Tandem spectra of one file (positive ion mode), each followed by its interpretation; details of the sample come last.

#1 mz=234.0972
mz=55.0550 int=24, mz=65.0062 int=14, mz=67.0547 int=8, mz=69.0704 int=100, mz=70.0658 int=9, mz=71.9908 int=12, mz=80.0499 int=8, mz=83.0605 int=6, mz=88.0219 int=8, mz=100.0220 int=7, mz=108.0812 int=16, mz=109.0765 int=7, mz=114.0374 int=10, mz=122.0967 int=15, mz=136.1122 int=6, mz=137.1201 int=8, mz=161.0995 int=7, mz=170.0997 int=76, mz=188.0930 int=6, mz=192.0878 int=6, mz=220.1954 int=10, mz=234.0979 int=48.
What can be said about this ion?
[M+H]+ of C10H19NOS2: 1-isothiocyanato-8-methanesulfinyloctane, C[S+]([O-])CCCCCCCCN=C=S, or an isomer much like it. Likely class: Sulfoxides. RT = 15.9 min.
Fragment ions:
  55.0550 C4H7+
  65.0062 CH5OS+
  67.0547 C5H7+
  69.0704 C5H9+
  70.0658 C4H8N+
  71.9908 C2H2NS+
  80.0499 C5H6N+
  88.0219 C3H6NS+
  100.0220 C4H6NS+
  108.0812 C7H10N+
  114.0374 C5H8NS+
  122.0967 C8H12N+
  136.1122 C9H14N+
  161.0995 C8H17OS+
  170.0997 C9H16NS+
  192.0878 C8H18NS2+
  234.0979 C10H20NOS2+ (precursor)
Ranked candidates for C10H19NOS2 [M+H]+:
  1-isothiocyanato-8-methanesulfinyloctane, C[S+]([O-])CCCCCCCCN=C=S, p=0.37
  none of these, p=0.63

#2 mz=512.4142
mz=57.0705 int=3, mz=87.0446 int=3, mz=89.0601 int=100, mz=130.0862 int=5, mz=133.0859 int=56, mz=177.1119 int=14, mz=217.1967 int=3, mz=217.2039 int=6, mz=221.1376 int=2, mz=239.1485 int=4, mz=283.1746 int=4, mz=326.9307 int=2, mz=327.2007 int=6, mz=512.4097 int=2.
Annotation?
C26H58NO8+; most likely C26H54O8 as [M+NH4]+. No structure assigned. Likely class: Organooxygen compounds. RT = 16.2 min.
Fragment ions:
  89.0601 C4H9O2+
  133.0859 C6H13O3+
  177.1119 C8H17O4+
Ranked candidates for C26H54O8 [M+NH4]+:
  Dodecylheptaglycol, CCCCCCCCCCCCOCCOCCOCCOCCOCCOCCOCCO, p=0.30
  none of these, p=0.70

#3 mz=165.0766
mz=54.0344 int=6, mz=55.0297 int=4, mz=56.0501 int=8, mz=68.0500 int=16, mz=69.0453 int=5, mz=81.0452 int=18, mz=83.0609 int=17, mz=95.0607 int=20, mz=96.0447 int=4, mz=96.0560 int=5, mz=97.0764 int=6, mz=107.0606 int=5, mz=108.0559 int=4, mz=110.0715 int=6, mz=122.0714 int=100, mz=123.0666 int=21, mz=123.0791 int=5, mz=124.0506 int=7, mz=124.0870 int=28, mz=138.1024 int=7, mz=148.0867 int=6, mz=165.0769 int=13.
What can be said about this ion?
Ion formula C7H9N4O+; adduct and structure open. RT = 16.6 min.
Fragment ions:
  54.0344 C3H4N+
  56.0501 C3H6N+
  68.0500 C4H6N+
  69.0453 C3H5N2+
  81.0452 C4H5N2+
  83.0609 C4H7N2+
  95.0607 C5H7N2+
  96.0560 C4H6N3+
  97.0764 C5H9N2+
  107.0606 C6H7N2+
  108.0559 C5H6N3+
  110.0715 C5H8N3+
  122.0714 C6H8N3+
  123.0666 C5H7N4+
  124.0506 C5H6N3O+
  165.0769 C7H9N4O+ (precursor)

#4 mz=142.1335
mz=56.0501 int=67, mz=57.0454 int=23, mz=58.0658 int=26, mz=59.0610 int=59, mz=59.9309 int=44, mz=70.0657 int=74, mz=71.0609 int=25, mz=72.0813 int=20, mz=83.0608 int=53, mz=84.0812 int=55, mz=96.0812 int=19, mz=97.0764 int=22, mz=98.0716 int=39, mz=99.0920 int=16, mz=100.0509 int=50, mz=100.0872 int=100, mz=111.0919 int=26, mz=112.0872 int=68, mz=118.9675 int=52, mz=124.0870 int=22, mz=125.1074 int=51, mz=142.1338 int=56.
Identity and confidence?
Ion formula C7H16N3+; adduct and structure open. RT = 17.0 min.
Fragment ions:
  56.0501 C3H6N+
  57.0454 C2H5N2+
  58.0658 C3H8N+
  59.0610 C2H7N2+
  70.0657 C4H8N+
  71.0609 C3H7N2+
  72.0813 C4H10N+
  83.0608 C4H7N2+
  84.0812 C5H10N+
  96.0812 C6H10N+
  97.0764 C5H9N2+
  98.0716 C4H8N3+
  99.0920 C5H11N2+
  100.0872 C4H10N3+
  111.0919 C6H11N2+
  112.0872 C5H10N3+
  125.1074 C7H13N2+
  142.1338 C7H16N3+ (precursor)

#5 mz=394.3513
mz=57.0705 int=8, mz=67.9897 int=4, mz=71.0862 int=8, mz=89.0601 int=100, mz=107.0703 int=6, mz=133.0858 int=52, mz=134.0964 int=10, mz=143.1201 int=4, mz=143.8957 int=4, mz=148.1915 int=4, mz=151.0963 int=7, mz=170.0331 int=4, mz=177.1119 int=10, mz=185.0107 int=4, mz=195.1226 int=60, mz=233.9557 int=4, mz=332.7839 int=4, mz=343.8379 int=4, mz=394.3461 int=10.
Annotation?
C21H48NO5+; most likely C21H44O5 as [M+NH4]+. No structure assigned. Likely class: Organooxygen compounds. RT = 17.1 min.
Fragment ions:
  57.0705 C4H9+
  71.0862 C5H11+
  107.0703 C4H11O3+
  151.0963 C6H15O4+
  195.1226 C8H19O5+
Ranked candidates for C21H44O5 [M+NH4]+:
  2-[2-[2-(2-tridecoxyethoxy)ethoxy]ethoxy]ethanol, CCCCCCCCCCCCCOCCOCCOCCOCCO, p=0.13
  2-[2-[2-(2-tridecan-7-yloxyethoxy)ethoxy]ethoxy]ethanol, CCCCCCC(CCCCCC)OCCOCCOCCOCCO, p=0.06
  CCCCCCCCCCCC(C)OCCOCCOCCOCCO (in silico), p=0.04
  none of these, p=0.77

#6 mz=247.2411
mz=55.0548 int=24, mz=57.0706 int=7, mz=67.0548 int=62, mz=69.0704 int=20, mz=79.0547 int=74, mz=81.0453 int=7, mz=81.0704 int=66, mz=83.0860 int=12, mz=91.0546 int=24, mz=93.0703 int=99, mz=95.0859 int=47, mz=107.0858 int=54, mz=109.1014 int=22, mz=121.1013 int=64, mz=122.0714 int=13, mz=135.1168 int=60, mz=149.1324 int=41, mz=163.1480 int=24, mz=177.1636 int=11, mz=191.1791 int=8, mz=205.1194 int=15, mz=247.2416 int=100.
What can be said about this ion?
Ion formula C18H31+; adduct and structure open. RT = 17.9 min.
Fragment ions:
  55.0548 C4H7+
  57.0706 C4H9+
  67.0548 C5H7+
  69.0704 C5H9+
  79.0547 C6H7+
  81.0704 C6H9+
  83.0860 C6H11+
  91.0546 C7H7+
  93.0703 C7H9+
  95.0859 C7H11+
  107.0858 C8H11+
  109.1014 C8H13+
  121.1013 C9H13+
  135.1168 C10H15+
  149.1324 C11H17+
  163.1480 C12H19+
  177.1636 C13H21+
  191.1791 C14H23+
  247.2416 C18H31+ (precursor)

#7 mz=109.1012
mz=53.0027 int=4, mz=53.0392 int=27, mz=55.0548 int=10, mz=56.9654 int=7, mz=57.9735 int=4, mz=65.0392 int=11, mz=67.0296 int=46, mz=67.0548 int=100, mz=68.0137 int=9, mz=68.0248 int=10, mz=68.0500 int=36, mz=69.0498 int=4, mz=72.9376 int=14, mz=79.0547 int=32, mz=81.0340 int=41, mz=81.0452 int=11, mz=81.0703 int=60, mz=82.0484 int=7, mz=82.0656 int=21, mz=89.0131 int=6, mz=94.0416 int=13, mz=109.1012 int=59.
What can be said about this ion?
Ion formula C8H13+; adduct and structure open. RT = 24.5 min.
Fragment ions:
  53.0392 C4H5+
  55.0548 C4H7+
  65.0392 C5H5+
  67.0548 C5H7+
  79.0547 C6H7+
  81.0703 C6H9+
  109.1012 C8H13+ (precursor)

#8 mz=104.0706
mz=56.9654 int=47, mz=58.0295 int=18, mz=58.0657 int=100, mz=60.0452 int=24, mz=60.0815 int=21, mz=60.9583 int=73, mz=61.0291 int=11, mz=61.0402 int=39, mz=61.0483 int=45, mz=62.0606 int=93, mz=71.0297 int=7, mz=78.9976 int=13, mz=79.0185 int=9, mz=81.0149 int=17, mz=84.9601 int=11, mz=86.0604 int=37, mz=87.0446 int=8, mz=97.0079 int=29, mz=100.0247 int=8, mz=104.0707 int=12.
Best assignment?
C4H10NO2+; most likely C4H9NO2 as [M+H]+. No structure assigned. RT = 24.9 min.
Fragment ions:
  58.0295 C2H4NO+
  58.0657 C3H8N+
  60.0452 C2H6NO+
  60.0815 C3H10N+
  61.0291 C2H5O2+
  62.0606 C2H8NO+
  86.0604 C4H8NO+
  87.0446 C4H7O2+
  104.0707 C4H10NO2+ (precursor)

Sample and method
Species: Arabidopsis thaliana
Mass spectrometer: Q Exactive
Study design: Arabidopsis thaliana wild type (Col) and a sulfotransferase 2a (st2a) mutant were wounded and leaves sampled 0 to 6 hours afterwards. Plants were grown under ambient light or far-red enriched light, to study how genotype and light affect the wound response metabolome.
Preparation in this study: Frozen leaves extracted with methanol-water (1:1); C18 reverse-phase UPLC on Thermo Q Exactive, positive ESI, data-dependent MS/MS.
Sample: time: 0 h after wounding; extract: methanol-water (1:1); method: C18 reverse phase, positive ESI, Q Exactive; genotype: wild type (Col); treatment: wounding; material: leaves; setting: ambient light
Study: Athaliana WT mutant 0-6h positive mode
Accession: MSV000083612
